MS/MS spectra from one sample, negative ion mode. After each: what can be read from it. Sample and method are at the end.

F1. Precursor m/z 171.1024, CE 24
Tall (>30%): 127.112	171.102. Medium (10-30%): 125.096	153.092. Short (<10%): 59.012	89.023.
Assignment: Ion formula C9H15O3-; adduct and structure open. Retention time: 3.0 min.
Peak assignments: 89.023 C3H5O3- (C6H10 lost); 125.096 C8H13O- (CH2O2 lost); 127.112 C8H15O- (CO2 lost); 153.092 C9H13O2- (H2O lost); 171.102 C9H15O3- (precursor)

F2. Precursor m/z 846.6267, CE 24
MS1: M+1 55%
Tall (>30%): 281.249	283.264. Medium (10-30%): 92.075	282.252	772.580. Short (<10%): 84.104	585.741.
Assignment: PC 18:0_18:1, C44H86NO8P, [M+CH3COO]-; phosphatidylcholine by its class-specific fragments. Retention time: 8.9 min.
Peak assignments: 281.249 C18H33O2-; 283.264 C18H35O2-

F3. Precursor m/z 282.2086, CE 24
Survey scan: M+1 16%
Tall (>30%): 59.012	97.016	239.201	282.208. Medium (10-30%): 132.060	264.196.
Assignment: Ion formula C16H28NO3-; adduct and structure open. Retention time: 3.6 min.
Peak assignments: 59.012 C2H3O2-; 239.201 C15H27O2- (HNCO lost); 264.196 C16H26NO2- (H2O lost); 282.208 C16H28NO3- (precursor)

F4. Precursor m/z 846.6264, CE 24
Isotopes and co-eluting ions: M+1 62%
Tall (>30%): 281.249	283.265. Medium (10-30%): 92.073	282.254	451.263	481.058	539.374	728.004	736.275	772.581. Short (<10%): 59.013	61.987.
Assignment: Lipid: PC 18:0_18:1 (C44H86NO8P, [M+CH3COO]-). Retention time: 8.7 min.
Peak assignments: 59.013 C2H3O2-; 92.073 C3H10NO2-; 281.249 C18H33O2-; 283.265 C18H35O2-; 539.374 C27H56O8P-; 772.581 C43H83NO8P- (C3H6O2 lost)

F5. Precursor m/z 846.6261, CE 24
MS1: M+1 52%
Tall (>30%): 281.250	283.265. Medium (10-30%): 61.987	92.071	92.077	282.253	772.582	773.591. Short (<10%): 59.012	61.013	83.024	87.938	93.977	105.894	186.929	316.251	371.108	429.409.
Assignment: [M+CH3COO]- of PC 18:0_18:1, C44H86NO8P (rule-based lipid annotation). Chain lengths come from the fragments; sn-positions and double-bond positions are open. Retention time: 9.4 min.
Peak assignments: 92.071 C3H10NO2-; 186.929 CO9P-; 281.250 C18H33O2-; 283.265 C18H35O2-; 316.251 C17H34NO4-; 429.409 C30H53O-; 772.582 C43H83NO8P- (C3H6O2 lost)

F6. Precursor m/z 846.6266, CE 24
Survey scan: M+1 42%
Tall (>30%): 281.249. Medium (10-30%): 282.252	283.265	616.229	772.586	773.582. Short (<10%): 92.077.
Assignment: PC 18:0_18:1, C44H86NO8P, [M+CH3COO]-; phosphatidylcholine by its class-specific fragments. Retention time: 8.3 min.
Peak assignments: 281.249 C18H33O2-; 283.265 C18H35O2-; 772.586 C43H83NO8P- (C3H6O2 lost)

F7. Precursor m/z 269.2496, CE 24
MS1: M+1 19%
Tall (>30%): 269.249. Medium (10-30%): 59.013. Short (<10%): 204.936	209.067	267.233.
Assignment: Ion C17H33O2-, likely [M-H]- of C17H34O2; structure open. Likely class: Fatty Acyls. Retention time: 9.5 min.
Ranked candidates for C17H34O2 [M-H]-: 17-hydroxyheptadecanal, O=CCCCCCCCCCCCCCCCCO (0.14); heptadec-4-ene-1,2-diol, CCCCCCCCCCCCC=CCC(O)CO (0.07); 17-hydroxyheptadecan-2-one, CC(=O)CCCCCCCCCCCCCCCO (0.04); other (0.75)
Peak assignments: 59.013 C2H3O2-; 269.249 C17H33O2- (precursor)

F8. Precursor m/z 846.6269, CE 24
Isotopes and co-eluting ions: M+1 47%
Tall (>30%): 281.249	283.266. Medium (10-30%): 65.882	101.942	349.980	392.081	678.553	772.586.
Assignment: [M+CH3COO]- of PC 18:0_18:1, C44H86NO8P (rule-based lipid annotation). Retention time: 7.4 min.
Peak assignments: 281.249 C18H33O2-; 283.266 C18H35O2-; 772.586 C43H83NO8P- (C3H6O2 lost)

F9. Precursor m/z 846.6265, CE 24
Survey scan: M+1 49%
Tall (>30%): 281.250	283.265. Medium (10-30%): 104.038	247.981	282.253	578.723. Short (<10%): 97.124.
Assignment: Ion formula C46H89NO10P-; adduct and structure open. Likely class: Glycerophospholipids. Retention time: 8.1 min.
Peak assignments: 247.981 C3H7NO10P-; 281.250 C18H33O2-; 283.265 C18H35O2-

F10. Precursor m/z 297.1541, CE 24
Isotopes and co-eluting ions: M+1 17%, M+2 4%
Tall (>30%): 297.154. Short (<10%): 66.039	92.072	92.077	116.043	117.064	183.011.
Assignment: No annotation. Retention time: 9.8 min.

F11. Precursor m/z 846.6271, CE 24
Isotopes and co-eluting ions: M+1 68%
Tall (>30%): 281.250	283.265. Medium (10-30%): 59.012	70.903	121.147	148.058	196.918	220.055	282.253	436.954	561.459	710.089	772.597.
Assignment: Head-group and chain ions give phosphatidylcholine: PC 18:0_18:1, C44H86NO8P, [M+CH3COO]-. Retention time: 7.8 min.
Peak assignments: 281.250 C18H33O2-; 283.265 C18H35O2-; 561.459 C35H61O5-

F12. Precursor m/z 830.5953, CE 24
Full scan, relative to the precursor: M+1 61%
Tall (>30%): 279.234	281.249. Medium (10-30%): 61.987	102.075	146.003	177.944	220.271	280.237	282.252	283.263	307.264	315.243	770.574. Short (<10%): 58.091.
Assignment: Head-group and chain ions give phosphatidylcholine: PC 18:1_18:1, C44H84NO8P, [M+HCOO]-. Retention time: 9.9 min.
Peak assignments: 146.003 C4H5NO3P-; 279.234 C18H31O2-; 281.249 C18H33O2-; 283.263 C18H35O2-; 307.264 C20H35O2-; 770.574 C43H81NO8P- (C2H4O2 lost)

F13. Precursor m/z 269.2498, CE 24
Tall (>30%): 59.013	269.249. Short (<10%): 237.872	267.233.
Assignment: Ion C17H33O2-, likely [M-H]- of C17H34O2; structure open. Retention time: 6.6 min.
Ranked candidates for C17H34O2 [M-H]-: 17-hydroxyheptadecanal, O=CCCCCCCCCCCCCCCCCO (0.09); heptadec-8-ene-1,2-diol, CCCCCCCCC=CCCCCCC(O)CO (0.05); other (0.86)
Peak assignments: 59.013 C2H3O2-; 269.249 C17H33O2- (precursor)

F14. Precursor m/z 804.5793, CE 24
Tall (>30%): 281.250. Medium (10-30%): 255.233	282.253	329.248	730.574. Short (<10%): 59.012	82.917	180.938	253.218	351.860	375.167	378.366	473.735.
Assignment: Ion formula C43H83NO10P-; adduct and structure open. Likely class: Glycerophospholipids. Retention time: 9.5 min.
Peak assignments: 59.012 C2H3O2-; 253.218 C16H29O2-; 255.233 C16H31O2-; 281.250 C18H33O2-; 329.248 C22H33O2-; 730.574 C41H81NO7P- (C2H2O3 lost)

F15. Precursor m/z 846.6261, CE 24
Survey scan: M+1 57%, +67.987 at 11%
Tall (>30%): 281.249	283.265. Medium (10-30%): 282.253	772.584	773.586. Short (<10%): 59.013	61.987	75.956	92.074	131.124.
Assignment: PC 18:0_18:1, C44H86NO8P, [M+CH3COO]-; phosphatidylcholine by its class-specific fragments. Retention time: 9.6 min.
Peak assignments: 59.013 C2H3O2-; 281.249 C18H33O2-; 283.265 C18H35O2-; 772.584 C43H83NO8P- (C3H6O2 lost)

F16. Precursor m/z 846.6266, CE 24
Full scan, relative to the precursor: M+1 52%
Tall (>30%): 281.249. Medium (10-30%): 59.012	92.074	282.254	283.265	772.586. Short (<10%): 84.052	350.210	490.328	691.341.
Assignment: [M+CH3COO]- of PC 18:0_18:1, C44H86NO8P (rule-based lipid annotation). Retention time: 9.1 min.
Peak assignments: 281.249 C18H33O2-; 283.265 C18H35O2-; 490.328 C25H49NO6P-; 772.586 C43H83NO8P- (C3H6O2 lost)

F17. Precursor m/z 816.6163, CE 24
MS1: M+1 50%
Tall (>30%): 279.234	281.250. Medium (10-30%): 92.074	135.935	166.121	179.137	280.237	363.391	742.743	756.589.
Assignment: Ion C45H87NO9P-, likely [M+HCOO]- of C44H86NO7P; structure open. Likely class: Glycerophospholipids. Retention time: 10.1 min.
Peak assignments: 279.234 C18H31O2-; 281.250 C18H33O2-; 756.589 C43H83NO7P- (C2H4O2 lost)

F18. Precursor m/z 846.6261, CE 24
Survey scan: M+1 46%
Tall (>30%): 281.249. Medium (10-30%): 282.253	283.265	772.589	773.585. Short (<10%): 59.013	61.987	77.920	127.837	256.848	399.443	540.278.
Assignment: PC 18:0_18:1, C44H86NO8P, [M+CH3COO]-; phosphatidylcholine by its class-specific fragments. Retention time: 9.2 min.
Peak assignments: 59.013 C2H3O2-; 281.249 C18H33O2-; 283.265 C18H35O2-

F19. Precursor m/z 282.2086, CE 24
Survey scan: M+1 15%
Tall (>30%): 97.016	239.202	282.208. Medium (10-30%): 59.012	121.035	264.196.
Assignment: Ion formula C16H28NO3-; adduct and structure open. Retention time: 4.1 min.
Peak assignments: 239.202 C15H27O2- (HNCO lost); 264.196 C16H26NO2- (H2O lost); 282.208 C16H28NO3- (precursor)

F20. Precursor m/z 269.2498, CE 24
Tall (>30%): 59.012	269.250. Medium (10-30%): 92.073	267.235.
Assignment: Ion C17H33O2-, likely [M-H]- of C17H34O2; structure open. Retention time: 7.5 min.
Peak assignments: 59.012 C2H3O2-; 269.250 C17H33O2- (precursor)

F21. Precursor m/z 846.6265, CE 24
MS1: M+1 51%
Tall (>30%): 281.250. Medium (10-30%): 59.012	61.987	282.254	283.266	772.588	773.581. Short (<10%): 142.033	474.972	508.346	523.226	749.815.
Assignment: phosphatidylcholine; PC 18:0_18:1; C44H86NO8P; [M+CH3COO]-. Retention time: 9.8 min.
Peak assignments: 281.250 C18H33O2-; 283.266 C18H35O2-; 772.588 C43H83NO8P- (C3H6O2 lost)

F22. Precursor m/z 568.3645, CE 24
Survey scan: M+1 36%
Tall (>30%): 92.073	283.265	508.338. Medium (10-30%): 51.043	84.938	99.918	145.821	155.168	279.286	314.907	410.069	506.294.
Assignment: lysophosphatidylcholine; LPC 18:0; C26H54NO7P; [M+HCOO]-. Retention time: 8.6 min.
Peak assignments: 92.073 C3H10NO2-; 283.265 C18H35O2-; 506.294 C24H45NO8P- (C3H10O lost); 508.338 C25H51NO7P- (C2H4O2 lost)

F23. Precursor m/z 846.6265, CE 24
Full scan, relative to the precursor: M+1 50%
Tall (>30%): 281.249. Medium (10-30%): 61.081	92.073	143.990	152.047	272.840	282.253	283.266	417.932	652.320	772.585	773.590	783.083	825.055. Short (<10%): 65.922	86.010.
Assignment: [M+CH3COO]- of PC 18:0_18:1, C44H86NO8P (rule-based lipid annotation). Retention time: 8.5 min.
Peak assignments: 92.073 C3H10NO2-; 281.249 C18H33O2-; 283.266 C18H35O2-; 772.585 C43H83NO8P- (C3H6O2 lost)

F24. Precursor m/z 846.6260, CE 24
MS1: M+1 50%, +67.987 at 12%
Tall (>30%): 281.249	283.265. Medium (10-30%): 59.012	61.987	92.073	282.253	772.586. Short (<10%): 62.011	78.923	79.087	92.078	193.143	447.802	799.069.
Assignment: Lipid: PC 18:0_18:1 (C44H86NO8P, [M+CH3COO]-). Retention time: 10.0 min.
Peak assignments: 92.073 C3H10NO2-; 281.249 C18H33O2-; 283.265 C18H35O2-; 772.586 C43H83NO8P- (C3H6O2 lost)

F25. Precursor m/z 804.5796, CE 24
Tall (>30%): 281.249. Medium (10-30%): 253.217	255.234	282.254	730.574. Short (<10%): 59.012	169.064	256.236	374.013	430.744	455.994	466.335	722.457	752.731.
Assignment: Lipid PC 34:1 (C42H82NO8P, [M+HCOO]-); chains and positions are not fixed. Retention time: 8.9 min.
Peak assignments: 169.064 C5H14O4P-; 253.217 C16H29O2-; 255.234 C16H31O2-; 281.249 C18H33O2-; 730.574 C41H81NO7P- (C2H2O3 lost)

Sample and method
Sample origin: Homo sapiens
MS platform: Thermo Q Exactive Orbitrap
Sample: strain: K562; genotype: IFITM3 overexpression; material: cultured cells; chromatography: Reversed phase; ACQUITY UPLC HSS T3 (150 x 2.1mm,1.8um); group: K562 Oe-IFITM3
Title: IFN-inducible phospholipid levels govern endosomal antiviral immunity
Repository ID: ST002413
